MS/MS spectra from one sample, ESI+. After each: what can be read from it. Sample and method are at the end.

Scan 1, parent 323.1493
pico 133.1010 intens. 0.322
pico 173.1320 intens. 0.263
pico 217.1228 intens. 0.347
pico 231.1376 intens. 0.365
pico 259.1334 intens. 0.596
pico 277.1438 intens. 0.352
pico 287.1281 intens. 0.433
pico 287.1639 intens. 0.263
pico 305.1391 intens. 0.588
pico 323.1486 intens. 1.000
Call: Likely formula C17H22O6 ([M+H]+, ion C17H23O6+). Estimated probability 0.84. It comes off at 7.0 min.
Structure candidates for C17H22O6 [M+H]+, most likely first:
- 0.07 Cochliospicin A, CCC1(C)C(=O)C2=C(C(=O)C13CC(O)C(=O)O3)C(C)C(C)OC2
- 0.07 CC1CCC23C4C(=O)OC2(OC2OC(=O)C4C2(C)C3(C)C)C1O
- 0.86 none of these
Peak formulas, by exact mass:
- 133.1010: C10H13+ loss of C7H10O6
- 173.1320: C13H17+ loss of C4H6O6
- 217.1228: C14H17O2+ loss of C3H6O4
- 231.1376: C15H19O2+ loss of C2H4O4
- 259.1334: C16H19O3+ loss of CH2O2 + H2O
- 277.1438: C16H21O4+ loss of CH2O2
- 287.1281: C17H19O4+ loss of 2 H2O
- 305.1391: C17H21O5+ loss of H2O
- 323.1486: C17H23O6+ (precursor)

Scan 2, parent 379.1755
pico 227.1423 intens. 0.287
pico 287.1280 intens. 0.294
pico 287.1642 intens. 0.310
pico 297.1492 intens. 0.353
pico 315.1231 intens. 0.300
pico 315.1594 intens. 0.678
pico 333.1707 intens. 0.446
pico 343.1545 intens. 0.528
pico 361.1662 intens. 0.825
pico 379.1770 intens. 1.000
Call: Likely formula C20H26O7 ([M+H]+, ion C20H27O7+). Estimated probability 0.92. It comes off at 7.0 min.
Peak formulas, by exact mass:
- 227.1423: C16H19O+ loss of C4H8O6
- 287.1280: C17H19O4+ loss of C3H8O3
- 287.1642: C18H23O3+ loss of C2H4O4
- 297.1492: C19H21O3+ loss of CH6O4
- 315.1231: C18H19O5+ loss of C2H8O2
- 315.1594: C19H23O4+ loss of CH2O2 + H2O
- 333.1707: C19H25O5+ loss of CH2O2
- 343.1545: C20H23O5+ loss of 2 H2O
- 361.1662: C20H25O6+ loss of H2O
- 379.1770: C20H27O7+ (precursor)

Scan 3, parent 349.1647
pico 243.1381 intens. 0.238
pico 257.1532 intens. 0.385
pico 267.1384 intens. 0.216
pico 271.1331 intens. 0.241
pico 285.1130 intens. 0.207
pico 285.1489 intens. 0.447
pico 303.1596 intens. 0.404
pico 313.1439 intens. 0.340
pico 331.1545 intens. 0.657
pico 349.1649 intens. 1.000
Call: Likely formula C19H24O6 ([M+H]+, ion C19H25O6+). Estimated probability 0.89. It comes off at 7.0 min.
Peak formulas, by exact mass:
- 243.1381: C16H19O2+ loss of C3H6O4
- 257.1532: C17H21O2+ loss of C2H4O4
- 267.1384: C18H19O2+ loss of CH6O4
- 271.1331: C17H19O3+ loss of C2H6O3
- 285.1130: C17H17O4+ loss of C2H8O2
- 285.1489: C18H21O3+ loss of CH2O2 + H2O
- 303.1596: C18H23O4+ loss of CH2O2
- 313.1439: C19H21O4+ loss of 2 H2O
- 331.1545: C19H23O5+ loss of H2O
- 349.1649: C19H25O6+ (precursor)

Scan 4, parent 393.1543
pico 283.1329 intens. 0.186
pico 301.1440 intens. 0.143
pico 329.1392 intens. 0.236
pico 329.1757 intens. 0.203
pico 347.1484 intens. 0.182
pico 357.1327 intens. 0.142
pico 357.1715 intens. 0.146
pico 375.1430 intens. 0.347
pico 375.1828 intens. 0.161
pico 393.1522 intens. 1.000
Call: No confident match or formula. It comes off at 7.0 min.

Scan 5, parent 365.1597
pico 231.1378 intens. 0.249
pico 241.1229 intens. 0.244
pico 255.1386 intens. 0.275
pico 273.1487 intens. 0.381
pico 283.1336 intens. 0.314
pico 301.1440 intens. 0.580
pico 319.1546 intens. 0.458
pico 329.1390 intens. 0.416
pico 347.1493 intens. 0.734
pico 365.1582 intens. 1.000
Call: Likely formula C19H24O7 ([M+H]+, ion C19H25O7+). Estimated probability 0.89. It comes off at 7.0 min.
Peak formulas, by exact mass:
- 231.1378: C15H19O2+ loss of C4H6O5
- 241.1229: C16H17O2+ loss of C3H8O5
- 255.1386: C17H19O2+ loss of C2H6O5
- 273.1487: C17H21O3+ loss of C2H4O4
- 283.1336: C18H19O3+ loss of CH6O4
- 301.1440: C18H21O4+ loss of CH2O2 + H2O
- 319.1546: C18H23O5+ loss of CH2O2
- 329.1390: C19H21O5+ loss of 2 H2O
- 347.1493: C19H23O6+ loss of H2O
- 365.1582: C19H25O7+ (precursor)

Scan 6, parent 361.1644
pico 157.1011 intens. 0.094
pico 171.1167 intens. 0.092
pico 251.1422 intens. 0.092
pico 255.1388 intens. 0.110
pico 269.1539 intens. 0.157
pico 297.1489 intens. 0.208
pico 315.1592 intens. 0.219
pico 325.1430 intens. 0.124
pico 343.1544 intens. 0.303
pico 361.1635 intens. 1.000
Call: Ion formula C20H25O6+; adduct and structure open. Estimated probability 1.00. It comes off at 7.0 min.
Peak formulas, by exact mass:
- 157.1011: C12H13+
- 171.1167: C13H15+ loss of C7H10O6
- 255.1388: C17H19O2+ loss of C3H6O4
- 269.1539: C18H21O2+ loss of C2H4O4
- 297.1489: C19H21O3+ loss of CH2O2 + H2O
- 315.1592: C19H23O4+ loss of CH2O2
- 325.1430: C20H21O4+ loss of 2 H2O
- 343.1544: C20H23O5+ loss of H2O
- 361.1635: C20H25O6+ (precursor)

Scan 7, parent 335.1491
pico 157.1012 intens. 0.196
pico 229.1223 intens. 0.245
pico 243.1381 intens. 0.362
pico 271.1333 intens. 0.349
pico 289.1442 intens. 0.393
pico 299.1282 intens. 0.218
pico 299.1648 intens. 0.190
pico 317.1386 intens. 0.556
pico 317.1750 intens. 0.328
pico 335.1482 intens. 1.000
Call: Likely formula C18H22O6 ([M+H]+, ion C18H23O6+). Estimated probability 0.75. It comes off at 7.1 min.
Peak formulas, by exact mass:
- 157.1012: C12H13+ loss of C6H10O6
- 229.1223: C15H17O2+ loss of C3H6O4
- 243.1381: C16H19O2+ loss of C2H4O4
- 271.1333: C17H19O3+ loss of CH2O2 + H2O
- 289.1442: C17H21O4+ loss of CH2O2
- 299.1282: C18H19O4+ loss of 2 H2O
- 317.1386: C18H21O5+ loss of H2O
- 335.1482: C18H23O6+ (precursor)

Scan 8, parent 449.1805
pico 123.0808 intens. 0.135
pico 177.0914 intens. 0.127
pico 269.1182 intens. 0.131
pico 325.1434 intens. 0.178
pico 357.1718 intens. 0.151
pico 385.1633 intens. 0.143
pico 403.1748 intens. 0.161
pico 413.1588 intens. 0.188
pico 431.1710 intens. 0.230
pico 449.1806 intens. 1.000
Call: Ion formula C23H29O9+; adduct and structure open. Estimated probability 0.94. It comes off at 7.1 min.
Peak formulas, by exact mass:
- 123.0808: C8H11O+
- 177.0914: C11H13O2+
- 269.1182: C17H17O3+ loss of C6H12O6
- 325.1434: C20H21O4+ loss of C3H8O5
- 403.1748: C22H27O7+ loss of CH2O2
- 413.1588: C23H25O7+ loss of 2 H2O
- 431.1710: C23H27O8+ loss of H2O
- 449.1806: C23H29O9+ (precursor)

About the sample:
Source given for the study: environmental samples
Instrument: Q Exactive
Preparation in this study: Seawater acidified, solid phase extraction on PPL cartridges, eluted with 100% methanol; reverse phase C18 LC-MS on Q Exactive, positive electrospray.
Extract: solid phase extraction (PPL), methanol
Material: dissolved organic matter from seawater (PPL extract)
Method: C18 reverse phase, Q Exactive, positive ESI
Title: Lab ETNP 2017 and 2018
Repository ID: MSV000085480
